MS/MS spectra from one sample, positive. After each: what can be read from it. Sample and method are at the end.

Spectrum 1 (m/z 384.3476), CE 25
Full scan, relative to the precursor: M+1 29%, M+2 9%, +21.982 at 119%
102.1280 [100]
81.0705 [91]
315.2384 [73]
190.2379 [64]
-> The ion is C23H46NO3+. RT = 1142 s.
Fragment ions: 81.0705 C6H9+; 102.1280 C6H16N+

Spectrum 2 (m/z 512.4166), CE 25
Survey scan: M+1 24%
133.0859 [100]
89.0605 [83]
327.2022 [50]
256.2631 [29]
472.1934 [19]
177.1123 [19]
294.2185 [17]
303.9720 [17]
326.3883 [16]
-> C26H58NO8+; most likely C26H54O8 as [M+NH4]+. No structure assigned. Likely class: Organooxygen compounds. RT = 1143 s.
Structure candidates for C26H54O8 [M+NH4]+, most likely first: Dodecylheptaglycol, CCCCCCCCCCCCOCCOCCOCCOCCOCCOCCOCCO (30%); CCCCCCCCCCC(C)OCCOCCOCCOCCOCCOCCOCCO (in silico) (5%); not listed (65%)
Fragment ions: 89.0605 C4H9O2+; 133.0859 C6H13O3+; 177.1123 C8H17O4+; 327.2022 C14H31O8+ loss of C12H27N

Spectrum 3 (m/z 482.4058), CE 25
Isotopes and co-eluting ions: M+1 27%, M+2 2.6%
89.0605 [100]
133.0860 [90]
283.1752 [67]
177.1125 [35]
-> C25H56NO7+; most likely C25H52O7 as [M+NH4]+. No structure assigned. Likely class: Organooxygen compounds. RT = 1144 s.
Structure candidates for C25H52O7 [M+NH4]+, most likely first: CCCCCCCCCCCCCOCCOCCOCCOCCOCCOCCO (28%); CCCCCCCCCCCC(C)OCCOCCOCCOCCOCCOCCO (in silico) (6%); not listed (66%)

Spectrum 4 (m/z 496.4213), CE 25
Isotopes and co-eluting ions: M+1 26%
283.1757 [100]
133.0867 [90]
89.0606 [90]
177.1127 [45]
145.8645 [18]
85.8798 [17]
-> C26H58NO7+; most likely C26H54O7 as [M+NH4]+. No structure assigned. Likely class: Organooxygen compounds. RT = 1147 s.
Structure candidates for C26H54O7 [M+NH4]+, most likely first: 3,6,9,12,15,18-Hexaoxadotriacontan-1-ol, CCCCCCCCCCCCCCOCCOCCOCCOCCOCCOCCO (30%); CCCCCCCCCCCCC(C)OCCOCCOCCOCCOCCOCCO (in silico) (7%); not listed (63%)
Fragment ions: 283.1757 C12H27O7+

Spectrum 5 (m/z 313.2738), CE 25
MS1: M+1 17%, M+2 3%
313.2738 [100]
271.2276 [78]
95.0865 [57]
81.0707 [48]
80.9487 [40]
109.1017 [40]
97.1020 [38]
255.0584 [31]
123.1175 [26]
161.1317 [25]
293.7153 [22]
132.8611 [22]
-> The ion is C19H37O3+. RT = 1148 s.
Fragment ions: 81.0707 C6H9+; 95.0865 C7H11+; 97.1020 C7H13+; 109.1017 C8H13+; 123.1175 C9H15+ loss of C10H22O3; 271.2276 C16H31O3+ loss of C3H6; 313.2738 C19H37O3+ precursor

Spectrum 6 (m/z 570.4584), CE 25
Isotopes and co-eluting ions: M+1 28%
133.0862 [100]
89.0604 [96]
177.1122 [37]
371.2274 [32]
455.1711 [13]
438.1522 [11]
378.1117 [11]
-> C29H64NO9+; most likely C29H60O9 as [M+NH4]+. No structure assigned. Likely class: Organooxygen compounds. RT = 1148 s.
Structure candidates for C29H60O9 [M+NH4]+, most likely first: CCCCCCCCCCCC(C)OCCOCCOCCOCCOCCOCCOCCOCCO (26%); CCCCCCCCCCCCCOCCOCCOCCOCCOCCOCCOCCOCCO (14%); CCCCCCCCCCC(CC)OCCOCCOCCOCCOCCOCCOCCOCCO (in silico) (4%); CCCCCCC(CCCCCC)OCCOCCOCCOCCOCCOCCOCCOCCO (in silico) (3%); not listed (53%)
Fragment ions: 89.0604 C4H9O2+; 133.0862 C6H13O3+; 177.1122 C8H17O4+

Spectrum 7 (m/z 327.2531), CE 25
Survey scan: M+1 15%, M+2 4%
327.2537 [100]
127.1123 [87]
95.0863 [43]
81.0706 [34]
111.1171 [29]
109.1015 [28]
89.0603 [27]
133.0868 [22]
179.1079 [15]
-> The ion is C19H35O4+. RT = 1151 s.
Fragment ions: 81.0706 C6H9+; 95.0863 C7H11+; 109.1015 C8H13+; 111.1171 C8H15+; 127.1123 C8H15O+; 179.1079 C11H15O2+ loss of C8H20O2; 327.2537 C19H35O4+ precursor

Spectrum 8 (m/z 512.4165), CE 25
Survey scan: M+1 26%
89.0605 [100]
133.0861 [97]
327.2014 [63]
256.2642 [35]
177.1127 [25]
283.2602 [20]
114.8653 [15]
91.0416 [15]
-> The ion is C26H58NO8+. Likely class: Organooxygen compounds. RT = 1152 s.
Fragment ions: 89.0605 C4H9O2+; 133.0861 C6H13O3+; 177.1127 C8H17O4+; 256.2642 C16H34NO+

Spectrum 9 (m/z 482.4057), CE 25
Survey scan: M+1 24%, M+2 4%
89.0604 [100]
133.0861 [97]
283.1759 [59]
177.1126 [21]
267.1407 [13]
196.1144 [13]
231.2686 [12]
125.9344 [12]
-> C25H56NO7+; most likely C25H52O7 as [M+NH4]+. No structure assigned. Likely class: Organooxygen compounds. RT = 1153 s.
Structure candidates for C25H52O7 [M+NH4]+, most likely first: CCCCCCCCCCCCCOCCOCCOCCOCCOCCOCCO (28%); CCCCCCCCCCCC(C)OCCOCCOCCOCCOCCOCCO (in silico) (6%); not listed (66%)
Fragment ions: 283.1759 C12H27O7+ loss of C13H29N

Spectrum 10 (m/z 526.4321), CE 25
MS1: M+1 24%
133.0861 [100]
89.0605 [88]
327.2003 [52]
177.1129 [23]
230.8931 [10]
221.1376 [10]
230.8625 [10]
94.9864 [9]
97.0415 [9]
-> C27H60NO8+; most likely C27H56O8 as [M+NH4]+. No structure assigned. Likely class: Organooxygen compounds. RT = 1153 s.
Structure candidates for C27H56O8 [M+NH4]+, most likely first: CCCCCCCCCCCCCOCCOCCOCCOCCOCCOCCOCCO (19%); CCCCCCCCCCCC(C)OCCOCCOCCOCCOCCOCCOCCO (in silico) (10%); not listed (71%)

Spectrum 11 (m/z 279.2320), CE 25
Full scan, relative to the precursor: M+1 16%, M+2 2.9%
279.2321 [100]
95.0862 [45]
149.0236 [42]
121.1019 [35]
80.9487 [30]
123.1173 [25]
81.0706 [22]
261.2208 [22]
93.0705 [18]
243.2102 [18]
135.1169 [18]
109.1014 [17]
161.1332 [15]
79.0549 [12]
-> The ion is C18H31O2+. RT = 1154 s.
Fragment ions: 79.0549 C6H7+; 81.0706 C6H9+ loss of C12H22O2; 93.0705 C7H9+ loss of C11H22O2; 95.0862 C7H11+ loss of C11H20O2; 109.1014 C8H13+ loss of C10H18O2; 121.1019 C9H13+ loss of C9H18O2; 123.1173 C9H15+ loss of C9H16O2; 135.1169 C10H15+ loss of C8H16O2; 161.1332 C12H17+ loss of C6H14O2; 279.2321 C18H31O2+ precursor

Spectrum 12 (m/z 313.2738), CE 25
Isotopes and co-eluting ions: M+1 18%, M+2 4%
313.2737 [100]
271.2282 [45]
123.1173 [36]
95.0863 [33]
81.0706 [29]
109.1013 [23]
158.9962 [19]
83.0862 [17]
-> The ion is C19H37O3+. RT = 1156 s.
Fragment ions: 81.0706 C6H9+; 83.0862 C6H11+; 95.0863 C7H11+; 109.1013 C8H13+; 123.1173 C9H15+ loss of C10H22O3; 271.2282 C16H31O3+ loss of C3H6; 313.2737 C19H37O3+ precursor

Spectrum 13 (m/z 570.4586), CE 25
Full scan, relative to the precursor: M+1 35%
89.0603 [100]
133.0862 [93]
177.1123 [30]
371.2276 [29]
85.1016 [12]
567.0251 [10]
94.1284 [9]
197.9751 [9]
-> C29H64NO9+; most likely C29H60O9 as [M+NH4]+. No structure assigned. Likely class: Organooxygen compounds. RT = 1157 s.
Structure candidates for C29H60O9 [M+NH4]+, most likely first: CCCCCCCCCCCC(C)OCCOCCOCCOCCOCCOCCOCCOCCO (26%); CCCCCCCCCCCCCOCCOCCOCCOCCOCCOCCOCCOCCO (14%); CCCCCCCCCCC(CC)OCCOCCOCCOCCOCCOCCOCCOCCO (in silico) (4%); CCCCCCC(CCCCCC)OCCOCCOCCOCCOCCOCCOCCOCCO (in silico) (3%); not listed (53%)
Fragment ions: 85.1016 C6H13+; 89.0603 C4H9O2+; 133.0862 C6H13O3+; 177.1123 C8H17O4+

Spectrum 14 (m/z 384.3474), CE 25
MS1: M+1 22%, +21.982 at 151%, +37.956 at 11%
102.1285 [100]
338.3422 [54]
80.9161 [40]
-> The ion is C23H46NO3+. RT = 1158 s.
Fragment ions: 102.1285 C6H16N+

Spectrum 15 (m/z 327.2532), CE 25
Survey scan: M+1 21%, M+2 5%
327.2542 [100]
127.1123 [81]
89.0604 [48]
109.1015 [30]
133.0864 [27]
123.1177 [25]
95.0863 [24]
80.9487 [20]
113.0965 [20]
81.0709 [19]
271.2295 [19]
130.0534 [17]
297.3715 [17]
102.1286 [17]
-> The ion is C19H35O4+. RT = 1159 s.
Fragment ions: 81.0709 C6H9+; 95.0863 C7H11+; 109.1015 C8H13+; 113.0965 C7H13O+; 123.1177 C9H15+; 127.1123 C8H15O+; 327.2542 C19H35O4+ precursor

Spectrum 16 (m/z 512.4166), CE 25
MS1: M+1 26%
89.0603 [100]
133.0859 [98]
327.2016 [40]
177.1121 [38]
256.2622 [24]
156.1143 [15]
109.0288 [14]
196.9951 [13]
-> C26H58NO8+; most likely C26H54O8 as [M+NH4]+. No structure assigned. Likely class: Organooxygen compounds. RT = 1160 s.
Structure candidates for C26H54O8 [M+NH4]+, most likely first: Dodecylheptaglycol, CCCCCCCCCCCCOCCOCCOCCOCCOCCOCCOCCO (30%); CCCCCCCCCCC(C)OCCOCCOCCOCCOCCOCCOCCO (in silico) (5%); not listed (65%)
Fragment ions: 89.0603 C4H9O2+; 109.0288 C6H5O2+; 133.0859 C6H13O3+; 177.1121 C8H17O4+

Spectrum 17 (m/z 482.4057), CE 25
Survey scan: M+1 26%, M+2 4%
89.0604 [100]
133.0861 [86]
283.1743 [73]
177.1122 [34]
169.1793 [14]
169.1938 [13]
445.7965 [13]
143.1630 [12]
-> C25H56NO7+; most likely C25H52O7 as [M+NH4]+. No structure assigned. Likely class: Organooxygen compounds. RT = 1161 s.
Structure candidates for C25H52O7 [M+NH4]+, most likely first: CCCCCCCCCCCCCOCCOCCOCCOCCOCCOCCO (28%); CCCCCCCCCCCC(C)OCCOCCOCCOCCOCCOCCO (in silico) (6%); not listed (66%)

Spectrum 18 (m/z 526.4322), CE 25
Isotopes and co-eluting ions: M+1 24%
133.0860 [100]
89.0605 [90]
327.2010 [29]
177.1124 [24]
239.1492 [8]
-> C27H60NO8+; most likely C27H56O8 as [M+NH4]+. No structure assigned. Likely class: Organooxygen compounds. RT = 1161 s.
Structure candidates for C27H56O8 [M+NH4]+, most likely first: CCCCCCCCCCCCCOCCOCCOCCOCCOCCOCCOCCO (19%); CCCCCCCCCCCC(C)OCCOCCOCCOCCOCCOCCOCCO (in silico) (10%); not listed (71%)
Fragment ions: 239.1492 C10H23O6+

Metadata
Species: Homo sapiens
Mass spectrometer: Thermo Q Exactive Orbitrap
Sample metadata: blank injection
Sample metadata: extract: methanol-chloroform lipid extraction; genotype: control shRNA (shNC); medium: DMEM with 10% fetal bovine serum; method: positive ion mode; strain: RCC4; material: renal cancer cells
Study: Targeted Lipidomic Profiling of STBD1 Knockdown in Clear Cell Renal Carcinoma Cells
